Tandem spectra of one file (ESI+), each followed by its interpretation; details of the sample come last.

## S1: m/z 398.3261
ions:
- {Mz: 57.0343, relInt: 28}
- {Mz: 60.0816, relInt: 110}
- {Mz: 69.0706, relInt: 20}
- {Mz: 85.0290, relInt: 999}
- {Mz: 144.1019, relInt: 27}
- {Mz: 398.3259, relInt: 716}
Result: Lipid: CAR 16:1 (C23H43NO4, [M+H]+). Double-bond position and branching are not determined. It comes off at 547 s.
Annotated peaks: 398.3259 precursor | 85.0290 C4H5O2+ | 60.0816 C3H10N+

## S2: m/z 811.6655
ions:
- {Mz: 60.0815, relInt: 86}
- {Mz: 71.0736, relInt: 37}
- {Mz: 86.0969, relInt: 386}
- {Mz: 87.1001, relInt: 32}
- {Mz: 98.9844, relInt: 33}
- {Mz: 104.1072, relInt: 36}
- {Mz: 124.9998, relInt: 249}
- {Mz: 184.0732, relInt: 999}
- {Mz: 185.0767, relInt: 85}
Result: Lipid: SM 42:3;O2 (C47H91N2O6P, [M+H]+). It comes off at 561 s.
Annotated peaks: 184.0732 C5H15NO4P+ | 124.9998 C2H6O4P+ | 86.0969 C5H12N+ | 60.0815 C3H10N+

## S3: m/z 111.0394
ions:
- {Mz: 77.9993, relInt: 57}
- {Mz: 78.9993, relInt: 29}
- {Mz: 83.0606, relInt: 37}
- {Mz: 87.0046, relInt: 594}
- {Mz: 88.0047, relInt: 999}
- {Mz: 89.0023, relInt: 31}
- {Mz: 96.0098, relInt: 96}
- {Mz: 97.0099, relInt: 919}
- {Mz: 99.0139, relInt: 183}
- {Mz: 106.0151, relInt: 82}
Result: Not annotated. It comes off at 482 s.

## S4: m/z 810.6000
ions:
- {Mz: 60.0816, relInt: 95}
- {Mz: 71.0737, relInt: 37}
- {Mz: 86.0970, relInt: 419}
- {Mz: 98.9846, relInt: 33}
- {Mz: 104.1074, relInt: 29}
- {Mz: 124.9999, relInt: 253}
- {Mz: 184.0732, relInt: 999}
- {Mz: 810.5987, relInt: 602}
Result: Lipid: PC 38:4 (C46H84NO8P, [M+H]+). It comes off at 467 s.
Annotated peaks: 810.5987 precursor | 184.0732 C5H15NO4P+ | 124.9999 C2H6O4P+ | 86.0970 C5H12N+ | 60.0816 C3H10N+

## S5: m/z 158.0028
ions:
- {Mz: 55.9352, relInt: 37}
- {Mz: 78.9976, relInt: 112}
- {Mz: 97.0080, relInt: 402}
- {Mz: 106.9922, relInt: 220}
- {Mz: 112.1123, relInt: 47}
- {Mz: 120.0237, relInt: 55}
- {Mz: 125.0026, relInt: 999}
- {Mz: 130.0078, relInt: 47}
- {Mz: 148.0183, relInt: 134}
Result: Unknown. It comes off at 512 s.

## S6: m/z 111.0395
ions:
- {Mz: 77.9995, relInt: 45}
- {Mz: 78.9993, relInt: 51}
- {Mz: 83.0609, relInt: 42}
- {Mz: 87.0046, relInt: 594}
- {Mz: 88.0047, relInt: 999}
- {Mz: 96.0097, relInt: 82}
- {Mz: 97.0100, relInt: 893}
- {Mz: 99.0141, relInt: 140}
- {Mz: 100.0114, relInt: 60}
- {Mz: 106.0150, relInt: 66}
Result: No confident match or formula. It comes off at 467 s.

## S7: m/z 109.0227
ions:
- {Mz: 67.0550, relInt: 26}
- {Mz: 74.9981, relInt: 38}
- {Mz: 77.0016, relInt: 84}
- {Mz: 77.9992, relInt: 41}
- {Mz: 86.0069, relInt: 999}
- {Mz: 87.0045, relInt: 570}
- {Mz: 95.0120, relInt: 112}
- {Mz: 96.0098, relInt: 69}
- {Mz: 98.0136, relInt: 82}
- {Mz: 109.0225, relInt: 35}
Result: Unassigned. It comes off at 563 s.

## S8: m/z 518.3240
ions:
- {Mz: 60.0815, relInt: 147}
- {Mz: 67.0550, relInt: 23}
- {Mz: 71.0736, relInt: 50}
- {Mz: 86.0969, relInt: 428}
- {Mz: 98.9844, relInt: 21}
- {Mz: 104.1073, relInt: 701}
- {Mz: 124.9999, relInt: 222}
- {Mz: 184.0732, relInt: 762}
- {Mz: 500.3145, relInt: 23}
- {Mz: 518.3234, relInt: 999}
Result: Fragments are those of a lysophosphatidylcholine. Mass fits LPC 18:3, C26H48NO7P, as [M+H]+. Double-bond position and branching are not determined. It comes off at 560 s.
Annotated peaks: 518.3234 precursor | 184.0732 C5H15NO4P+ | 124.9999 C2H6O4P+ | 104.1073 C5H14NO+ | 86.0969 C5H12N+ | 60.0815 C3H10N+

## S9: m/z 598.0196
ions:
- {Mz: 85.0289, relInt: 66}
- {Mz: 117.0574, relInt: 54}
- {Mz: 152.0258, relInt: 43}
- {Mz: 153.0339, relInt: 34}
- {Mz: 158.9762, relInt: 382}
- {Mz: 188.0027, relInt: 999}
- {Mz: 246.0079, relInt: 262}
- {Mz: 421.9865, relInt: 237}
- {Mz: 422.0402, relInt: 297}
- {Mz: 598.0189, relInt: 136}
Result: Not annotated. It comes off at 501 s.

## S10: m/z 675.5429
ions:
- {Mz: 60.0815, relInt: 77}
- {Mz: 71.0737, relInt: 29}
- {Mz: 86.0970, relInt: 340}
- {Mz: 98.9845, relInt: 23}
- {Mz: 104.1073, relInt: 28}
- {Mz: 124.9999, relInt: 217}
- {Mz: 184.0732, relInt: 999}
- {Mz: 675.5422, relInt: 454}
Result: [M+H]+ of SM 32:1;O2, C37H75N2O6P (rule-based lipid annotation). It comes off at 515 s.
Annotated peaks: 675.5422 precursor | 184.0732 C5H15NO4P+ | 124.9999 C2H6O4P+ | 86.0970 C5H12N+ | 60.0815 C3H10N+

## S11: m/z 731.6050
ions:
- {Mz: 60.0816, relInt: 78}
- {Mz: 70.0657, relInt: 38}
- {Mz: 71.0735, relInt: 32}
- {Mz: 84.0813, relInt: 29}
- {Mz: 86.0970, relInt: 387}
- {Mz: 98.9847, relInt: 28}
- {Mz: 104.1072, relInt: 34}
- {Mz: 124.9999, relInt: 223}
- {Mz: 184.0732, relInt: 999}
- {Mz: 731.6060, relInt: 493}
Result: [M+H]+ of SM 36:1;O2, C41H83N2O6P (rule-based lipid annotation). Only the total of carbons and double bonds is known. It comes off at 503 s.
Annotated peaks: 731.6060 precursor | 184.0732 C5H15NO4P+ | 124.9999 C2H6O4P+ | 86.0970 C5H12N+ | 60.0816 C3H10N+

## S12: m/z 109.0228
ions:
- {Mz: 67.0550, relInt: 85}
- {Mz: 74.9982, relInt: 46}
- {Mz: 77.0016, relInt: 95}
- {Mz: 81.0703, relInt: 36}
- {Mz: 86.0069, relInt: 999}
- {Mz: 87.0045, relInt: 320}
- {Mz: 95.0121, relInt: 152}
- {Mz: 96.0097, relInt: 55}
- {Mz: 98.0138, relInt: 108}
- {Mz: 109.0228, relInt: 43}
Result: Unknown. It comes off at 471 s.

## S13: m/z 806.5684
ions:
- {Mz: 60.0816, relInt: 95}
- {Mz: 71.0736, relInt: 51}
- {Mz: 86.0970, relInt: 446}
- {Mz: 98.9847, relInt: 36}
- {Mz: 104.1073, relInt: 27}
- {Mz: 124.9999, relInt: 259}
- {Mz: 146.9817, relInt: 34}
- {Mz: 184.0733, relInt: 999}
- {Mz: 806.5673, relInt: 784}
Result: Lipid PC 38:6 (C46H80NO8P, [M+H]+); chains and positions are not fixed. (p = 0.99). It comes off at 458 s.
Annotated peaks: 806.5673 precursor | 184.0733 C5H15NO4P+ | 124.9999 C2H6O4P+ | 86.0970 C5H12N+ | 60.0816 C3H10N+

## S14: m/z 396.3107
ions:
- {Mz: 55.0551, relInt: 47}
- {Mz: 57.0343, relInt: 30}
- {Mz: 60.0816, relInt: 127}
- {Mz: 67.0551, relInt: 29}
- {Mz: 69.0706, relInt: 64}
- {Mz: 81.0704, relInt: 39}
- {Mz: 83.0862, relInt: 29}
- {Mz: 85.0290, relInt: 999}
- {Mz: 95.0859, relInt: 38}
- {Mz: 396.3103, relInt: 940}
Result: Ion formula C23H42NO4+; adduct and structure open. (p = 1.00). It comes off at 507 s.
Annotated peaks: 396.3103 precursor | 85.0290 C4H5O2+ | 69.0706 C5H9+ | 60.0816 C3H10N+ | 55.0551 C4H7+

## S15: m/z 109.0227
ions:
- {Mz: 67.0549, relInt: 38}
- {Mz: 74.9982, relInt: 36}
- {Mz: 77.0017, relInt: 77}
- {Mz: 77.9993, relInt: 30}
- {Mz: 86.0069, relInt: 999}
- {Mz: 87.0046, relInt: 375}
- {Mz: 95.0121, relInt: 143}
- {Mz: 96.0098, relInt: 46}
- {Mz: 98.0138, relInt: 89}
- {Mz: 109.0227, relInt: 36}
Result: Unknown. It comes off at 520 s.

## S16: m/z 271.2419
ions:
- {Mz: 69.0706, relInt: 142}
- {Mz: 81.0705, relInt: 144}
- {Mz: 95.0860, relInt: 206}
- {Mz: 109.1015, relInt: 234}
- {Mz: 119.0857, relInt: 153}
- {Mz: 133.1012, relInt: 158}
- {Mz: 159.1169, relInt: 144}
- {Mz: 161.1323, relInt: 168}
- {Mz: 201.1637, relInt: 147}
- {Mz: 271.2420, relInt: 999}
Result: Ion formula C20H31+; adduct and structure open. (p = 1.00). It comes off at 485 s.
Annotated peaks: 271.2420 precursor | 201.1637 C15H21+ loss of C5H10 | 161.1323 C12H17+ | 159.1169 C12H15+ | 133.1012 C10H13+ | 119.0857 C9H11+ | 109.1015 C8H13+ | 95.0860 C7H11+ | 81.0705 C6H9+ | 69.0706 C5H9+

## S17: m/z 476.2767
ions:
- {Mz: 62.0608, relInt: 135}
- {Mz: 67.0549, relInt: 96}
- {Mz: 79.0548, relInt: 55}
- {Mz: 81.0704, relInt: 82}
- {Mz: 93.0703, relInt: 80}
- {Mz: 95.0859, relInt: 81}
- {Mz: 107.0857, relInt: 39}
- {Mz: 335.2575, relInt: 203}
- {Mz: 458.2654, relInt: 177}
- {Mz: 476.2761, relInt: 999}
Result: [M+H]+ of LPE 18:3, C23H42NO7P (rule-based lipid annotation). It comes off at 555 s.
Annotated peaks: 476.2761 precursor | 107.0857 C8H11+ | 95.0859 C7H11+ | 93.0703 C7H9+ | 81.0704 C6H9+ | 79.0548 C6H7+ | 67.0549 C5H7+ | 62.0608 C2H8NO+

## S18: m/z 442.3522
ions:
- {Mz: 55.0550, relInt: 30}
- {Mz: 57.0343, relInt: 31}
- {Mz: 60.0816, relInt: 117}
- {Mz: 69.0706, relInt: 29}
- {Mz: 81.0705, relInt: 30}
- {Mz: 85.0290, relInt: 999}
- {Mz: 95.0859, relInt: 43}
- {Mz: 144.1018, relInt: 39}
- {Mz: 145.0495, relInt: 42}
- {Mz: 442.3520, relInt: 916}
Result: Fragments are those of a acylcarnitine. Mass fits CAR 18:1;O, C25H47NO5, as [M+H]+. It comes off at 542 s.
Annotated peaks: 442.3520 precursor | 145.0495 C6H9O4+ | 95.0859 C7H11+ | 85.0290 C4H5O2+ | 60.0816 C3H10N+

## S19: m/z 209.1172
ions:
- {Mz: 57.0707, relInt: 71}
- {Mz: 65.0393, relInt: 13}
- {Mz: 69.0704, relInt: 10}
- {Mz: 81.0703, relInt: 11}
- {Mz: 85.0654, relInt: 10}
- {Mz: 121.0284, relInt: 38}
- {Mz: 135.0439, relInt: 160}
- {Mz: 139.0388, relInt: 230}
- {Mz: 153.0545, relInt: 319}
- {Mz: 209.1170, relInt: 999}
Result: Ion formula C12H17O3+; adduct and structure open. (p = 1.00). It comes off at 509 s.
Ranked candidates for C12H16O3 [M+H]+: 21% 1-(2,4-dihydroxyphenyl)-3-methylpentan-1-one, CCC(C)CC(=O)c1ccc(O)cc1O | 3% 1-(2,4-dihydroxyphenyl)-3,3-dimethylbutan-1-one, CC(C)(C)CC(=O)c1ccc(O)cc1O | 76% not listed
Annotated peaks: 209.1170 precursor | 153.0545 C8H9O3+ loss of C4H8 | 139.0388 C7H7O3+ loss of C5H10 | 135.0439 C8H7O2+ loss of C4H10O | 121.0284 C7H5O2+ loss of C5H12O | 57.0707 C4H9+

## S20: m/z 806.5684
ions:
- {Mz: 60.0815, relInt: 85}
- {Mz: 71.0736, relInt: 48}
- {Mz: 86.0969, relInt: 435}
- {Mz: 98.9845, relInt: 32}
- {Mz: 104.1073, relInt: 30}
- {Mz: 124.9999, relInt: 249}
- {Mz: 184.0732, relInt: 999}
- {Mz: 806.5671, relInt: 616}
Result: Fragments are those of a phosphatidylcholine. Mass fits PC 38:6, C46H80NO8P, as [M+H]+. It comes off at 550 s.
Annotated peaks: 806.5671 precursor | 184.0732 C5H15NO4P+ | 124.9999 C2H6O4P+ | 86.0969 C5H12N+ | 60.0815 C3H10N+

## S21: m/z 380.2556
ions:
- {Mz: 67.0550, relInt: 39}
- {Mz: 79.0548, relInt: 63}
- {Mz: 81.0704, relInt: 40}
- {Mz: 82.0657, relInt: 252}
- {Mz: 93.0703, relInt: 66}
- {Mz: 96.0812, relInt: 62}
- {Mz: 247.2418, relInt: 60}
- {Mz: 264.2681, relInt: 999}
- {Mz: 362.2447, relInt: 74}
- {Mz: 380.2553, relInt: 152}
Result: Lipid SPBP 18:1;O2 (C18H38NO5P, [M+H]+), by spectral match. It comes off at 547 s.
Annotated peaks: 380.2553 precursor | 96.0812 C6H10N+ | 93.0703 C7H9+ | 82.0657 C5H8N+ | 81.0704 C6H9+ | 79.0548 C6H7+

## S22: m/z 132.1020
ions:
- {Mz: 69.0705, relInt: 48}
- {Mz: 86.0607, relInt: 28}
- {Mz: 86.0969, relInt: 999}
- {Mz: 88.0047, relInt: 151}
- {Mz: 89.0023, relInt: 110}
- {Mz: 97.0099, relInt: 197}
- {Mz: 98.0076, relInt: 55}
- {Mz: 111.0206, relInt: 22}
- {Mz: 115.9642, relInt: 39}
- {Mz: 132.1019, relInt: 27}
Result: Ion C6H14NO2+, likely [M+H]+ of C6H13NO2; structure open. (p = 1.00). It comes off at 515 s.
Ranked candidates for C6H13NO2 [M+H]+: 13% Leucine, CC(C)CC(N)C(=O)O | 6% Isoleucine, CCC(C)C(N)C(=O)O | 4% Norleucine, CCCCC(N)C(=O)O | 77% not listed
Annotated peaks: 132.1019 precursor | 86.0969 C5H12N+ loss of CH2O2 | 69.0705 C5H9+ loss of CH5NO2

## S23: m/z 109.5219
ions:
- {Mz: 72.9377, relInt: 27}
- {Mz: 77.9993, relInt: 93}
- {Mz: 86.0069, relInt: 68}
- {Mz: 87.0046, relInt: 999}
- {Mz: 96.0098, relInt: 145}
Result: Unassigned. It comes off at 497 s.

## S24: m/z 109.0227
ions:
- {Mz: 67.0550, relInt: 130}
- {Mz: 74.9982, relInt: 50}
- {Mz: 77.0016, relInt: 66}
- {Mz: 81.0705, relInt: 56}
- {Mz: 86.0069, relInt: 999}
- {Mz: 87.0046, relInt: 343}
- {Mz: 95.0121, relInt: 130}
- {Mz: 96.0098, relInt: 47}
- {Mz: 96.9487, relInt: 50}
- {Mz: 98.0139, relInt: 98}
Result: Unknown. It comes off at 457 s.

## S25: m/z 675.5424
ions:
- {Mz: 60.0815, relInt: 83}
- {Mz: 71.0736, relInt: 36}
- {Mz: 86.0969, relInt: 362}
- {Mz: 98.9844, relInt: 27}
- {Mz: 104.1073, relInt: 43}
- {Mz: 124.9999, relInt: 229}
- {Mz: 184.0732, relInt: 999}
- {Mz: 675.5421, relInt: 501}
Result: sphingomyelin; SM 32:1;O2; C37H75N2O6P; [M+H]+. It comes off at 565 s.
Annotated peaks: 675.5421 precursor | 184.0732 C5H15NO4P+ | 124.9999 C2H6O4P+ | 104.1073 C5H14NO+ | 86.0969 C5H12N+ | 60.0815 C3H10N+

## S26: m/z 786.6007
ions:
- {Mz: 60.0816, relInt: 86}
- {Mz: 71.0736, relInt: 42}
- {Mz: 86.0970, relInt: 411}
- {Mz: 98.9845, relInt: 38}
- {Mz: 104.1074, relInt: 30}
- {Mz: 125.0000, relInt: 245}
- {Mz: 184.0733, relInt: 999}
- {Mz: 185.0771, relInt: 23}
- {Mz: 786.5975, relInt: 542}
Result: Fragments are those of a phosphatidylcholine. Mass fits PC 36:2, C44H84NO8P, as [M+H]+. It comes off at 464 s.
Annotated peaks: 786.5975 precursor | 184.0733 C5H15NO4P+ | 125.0000 C2H6O4P+ | 86.0970 C5H12N+ | 60.0816 C3H10N+

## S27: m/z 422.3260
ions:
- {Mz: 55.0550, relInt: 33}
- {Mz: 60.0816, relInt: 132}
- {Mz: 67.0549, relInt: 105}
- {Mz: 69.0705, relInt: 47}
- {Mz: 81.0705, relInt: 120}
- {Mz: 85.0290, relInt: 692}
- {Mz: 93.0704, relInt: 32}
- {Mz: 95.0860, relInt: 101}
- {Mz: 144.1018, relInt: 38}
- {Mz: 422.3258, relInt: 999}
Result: Ion formula C25H44NO4+; adduct and structure open. Likely class: Fatty Acyls. (p = 1.00). It comes off at 539 s.
Annotated peaks: 422.3258 precursor | 144.1018 C7H14NO2+ | 95.0860 C7H11+ | 93.0704 C7H9+ | 85.0290 C4H5O2+ | 81.0705 C6H9+ | 69.0705 C5H9+ | 67.0549 C5H7+ | 60.0816 C3H10N+ | 55.0550 C4H7+

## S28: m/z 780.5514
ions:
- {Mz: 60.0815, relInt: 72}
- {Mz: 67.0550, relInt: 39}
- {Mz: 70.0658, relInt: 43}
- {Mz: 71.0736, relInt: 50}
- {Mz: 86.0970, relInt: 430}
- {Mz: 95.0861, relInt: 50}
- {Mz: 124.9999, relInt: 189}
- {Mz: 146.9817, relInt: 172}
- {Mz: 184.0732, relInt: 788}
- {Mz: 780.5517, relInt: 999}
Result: Ion formula C42H80NNaO8P+; adduct and structure open. Likely class: Glycerophospholipids. Another ion of the same compound would help confirm this. (p = 0.96). It comes off at 495 s.
Annotated peaks: 780.5517 precursor | 146.9817 C2H5NaO4P+ | 95.0861 C7H11+ | 86.0970 C5H12N+ | 70.0658 C4H8N+ | 67.0550 C5H7+ | 60.0815 C3H10N+

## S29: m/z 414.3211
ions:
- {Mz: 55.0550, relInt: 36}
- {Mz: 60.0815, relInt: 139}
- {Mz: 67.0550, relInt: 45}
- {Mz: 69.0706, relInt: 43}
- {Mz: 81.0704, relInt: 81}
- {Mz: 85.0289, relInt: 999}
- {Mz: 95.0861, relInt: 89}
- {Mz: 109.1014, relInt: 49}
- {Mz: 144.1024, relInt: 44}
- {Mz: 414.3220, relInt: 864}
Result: CAR 16:1;O, C23H43NO5, [M+H]+; acylcarnitine by its class-specific fragments. It comes off at 479 s.
Annotated peaks: 414.3220 precursor | 144.1024 C7H14NO2+ | 109.1014 C8H13+ | 95.0861 C7H11+ | 85.0289 C4H5O2+ | 81.0704 C6H9+ | 69.0706 C5H9+ | 67.0550 C5H7+ | 60.0815 C3H10N+

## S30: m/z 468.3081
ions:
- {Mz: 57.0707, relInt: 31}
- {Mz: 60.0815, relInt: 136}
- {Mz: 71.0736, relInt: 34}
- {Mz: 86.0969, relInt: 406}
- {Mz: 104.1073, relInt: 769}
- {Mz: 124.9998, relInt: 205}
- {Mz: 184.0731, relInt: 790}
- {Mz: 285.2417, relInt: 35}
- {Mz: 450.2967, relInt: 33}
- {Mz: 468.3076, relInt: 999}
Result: LPC 14:0, C22H46NO7P, [M+H]+; lysophosphatidylcholine by its class-specific fragments. It comes off at 550 s.
Annotated peaks: 468.3076 precursor | 184.0731 C5H15NO4P+ | 124.9998 C2H6O4P+ | 104.1073 C5H14NO+ | 86.0969 C5H12N+ | 60.0815 C3H10N+

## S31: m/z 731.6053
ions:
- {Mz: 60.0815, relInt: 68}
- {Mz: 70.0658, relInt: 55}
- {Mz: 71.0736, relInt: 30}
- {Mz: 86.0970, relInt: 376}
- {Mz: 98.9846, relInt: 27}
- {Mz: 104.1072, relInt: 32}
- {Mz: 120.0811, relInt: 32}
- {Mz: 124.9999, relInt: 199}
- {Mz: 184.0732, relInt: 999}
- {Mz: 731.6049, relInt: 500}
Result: sphingomyelin; SM 36:1;O2; C41H83N2O6P; [M+H]+. It comes off at 481 s.
Annotated peaks: 731.6049 precursor | 184.0732 C5H15NO4P+ | 124.9999 C2H6O4P+ | 86.0970 C5H12N+ | 70.0658 C4H8N+ | 60.0815 C3H10N+

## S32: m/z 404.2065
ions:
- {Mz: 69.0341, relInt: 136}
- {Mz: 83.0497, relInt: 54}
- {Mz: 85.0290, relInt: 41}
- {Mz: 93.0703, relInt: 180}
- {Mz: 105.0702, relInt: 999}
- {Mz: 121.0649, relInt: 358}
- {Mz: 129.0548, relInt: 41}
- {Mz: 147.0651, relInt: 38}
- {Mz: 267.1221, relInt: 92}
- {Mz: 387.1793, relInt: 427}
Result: Ion C22H30NO6+, likely [M+NH4]+ of C22H26O6; structure open. (p = 0.98). It comes off at 489 s.
Ranked candidates for C22H26O6 [M+NH4]+: 47% Cc1ccc(C2OC3COC(c4ccc(C)cc4)OC3C(C(O)CO)O2)cc1 | 6% Cc1cccc(C2OC3COC(c4cccc(C)c4)OC3C(C(O)CO)O2)c1 | 5% Cc1ccccc1C1OC2COC(c3ccccc3C)OC2C(C(O)CO)O1 | 4% Cc1ccc(C2OCC(C3OC(c4ccc(C)cc4)OC3C(O)CO)O2)cc1 | 38% not listed
Annotated peaks: 129.0548 C6H9O3+ | 121.0649 C8H9O+ | 105.0702 C8H9+ | 93.0703 C7H9+ | 85.0290 C4H5O2+ | 83.0497 C5H7O+ | 69.0341 C4H5O+

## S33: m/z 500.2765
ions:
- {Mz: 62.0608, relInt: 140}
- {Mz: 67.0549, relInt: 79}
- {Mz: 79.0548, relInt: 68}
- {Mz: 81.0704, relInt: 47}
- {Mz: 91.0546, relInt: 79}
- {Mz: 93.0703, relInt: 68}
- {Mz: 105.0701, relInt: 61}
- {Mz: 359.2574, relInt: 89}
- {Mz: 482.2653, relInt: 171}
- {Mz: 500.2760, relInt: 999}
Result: Fragments are those of a lysophosphatidylethanolamine. Mass fits LPE 20:5, C25H42NO7P, as [M+H]+. It comes off at 558 s.
Annotated peaks: 500.2760 precursor | 105.0701 C8H9+ | 93.0703 C7H9+ | 91.0546 C7H7+ | 81.0704 C6H9+ | 79.0548 C6H7+ | 67.0549 C5H7+ | 62.0608 C2H8NO+

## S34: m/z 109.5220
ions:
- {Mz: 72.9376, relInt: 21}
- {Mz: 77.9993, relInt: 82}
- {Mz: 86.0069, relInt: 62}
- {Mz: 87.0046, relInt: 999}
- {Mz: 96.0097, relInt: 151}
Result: Unknown. It comes off at 480 s.

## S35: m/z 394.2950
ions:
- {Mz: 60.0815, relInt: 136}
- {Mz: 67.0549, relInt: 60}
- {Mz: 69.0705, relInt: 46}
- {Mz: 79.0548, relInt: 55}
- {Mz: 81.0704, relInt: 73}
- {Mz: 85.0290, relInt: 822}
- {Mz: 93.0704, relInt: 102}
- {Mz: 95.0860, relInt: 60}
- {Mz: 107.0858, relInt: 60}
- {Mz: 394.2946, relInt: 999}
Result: Ion formula C23H40NO4+; adduct and structure open. (p = 1.00). It comes off at 483 s.
Annotated peaks: 394.2946 precursor | 107.0858 C8H11+ | 95.0860 C7H11+ | 93.0704 C7H9+ | 85.0290 C4H5O2+ | 81.0704 C6H9+ | 79.0548 C6H7+ | 69.0705 C5H9+ | 67.0549 C5H7+ | 60.0815 C3H10N+

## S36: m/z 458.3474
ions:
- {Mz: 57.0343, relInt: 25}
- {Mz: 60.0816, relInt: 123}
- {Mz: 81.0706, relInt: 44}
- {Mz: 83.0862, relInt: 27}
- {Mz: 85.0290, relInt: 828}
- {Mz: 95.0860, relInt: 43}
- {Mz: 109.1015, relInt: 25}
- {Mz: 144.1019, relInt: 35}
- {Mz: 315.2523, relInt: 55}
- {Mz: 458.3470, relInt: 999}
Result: [M+H]+ of CAR 18:1;O2, C25H47NO6 (rule-based lipid annotation). It comes off at 459 s.
Annotated peaks: 458.3470 precursor | 144.1019 C7H14NO2+ | 95.0860 C7H11+ | 85.0290 C4H5O2+ | 81.0706 C6H9+ | 60.0816 C3H10N+

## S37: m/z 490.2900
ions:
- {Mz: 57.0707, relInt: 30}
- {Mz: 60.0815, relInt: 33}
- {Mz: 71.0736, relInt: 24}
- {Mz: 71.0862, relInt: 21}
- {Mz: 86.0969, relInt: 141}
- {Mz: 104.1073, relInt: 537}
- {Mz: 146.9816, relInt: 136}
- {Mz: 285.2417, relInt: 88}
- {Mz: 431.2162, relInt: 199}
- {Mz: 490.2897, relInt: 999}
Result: [M+Na]+ of LPC 14:0, C22H46NO7P; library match, given at the level the spectrum supports. Class: lysophosphatidylcholine. It comes off at 551 s.
Annotated peaks: 490.2897 precursor | 146.9816 C2H5NaO4P+ | 104.1073 C5H14NO+ | 86.0969 C5H12N+

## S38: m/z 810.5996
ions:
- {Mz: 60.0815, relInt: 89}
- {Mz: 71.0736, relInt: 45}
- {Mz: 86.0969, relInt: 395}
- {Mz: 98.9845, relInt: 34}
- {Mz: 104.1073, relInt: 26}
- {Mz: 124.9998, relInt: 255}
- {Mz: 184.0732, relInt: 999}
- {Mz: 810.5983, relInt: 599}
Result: Level 3: PC 38:4 | C46H84NO8P | [M+H]+. Sum composition; the individual chains are not resolved. It comes off at 541 s.
Annotated peaks: 810.5983 precursor | 184.0732 C5H15NO4P+ | 124.9998 C2H6O4P+ | 86.0969 C5H12N+ | 60.0815 C3H10N+

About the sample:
Organism or sample type: Homo sapiens
Study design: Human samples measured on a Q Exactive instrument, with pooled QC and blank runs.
Method: Q Exactive
Title: data grenoble-08-06-2020-blabla
Tags: chu
MassIVE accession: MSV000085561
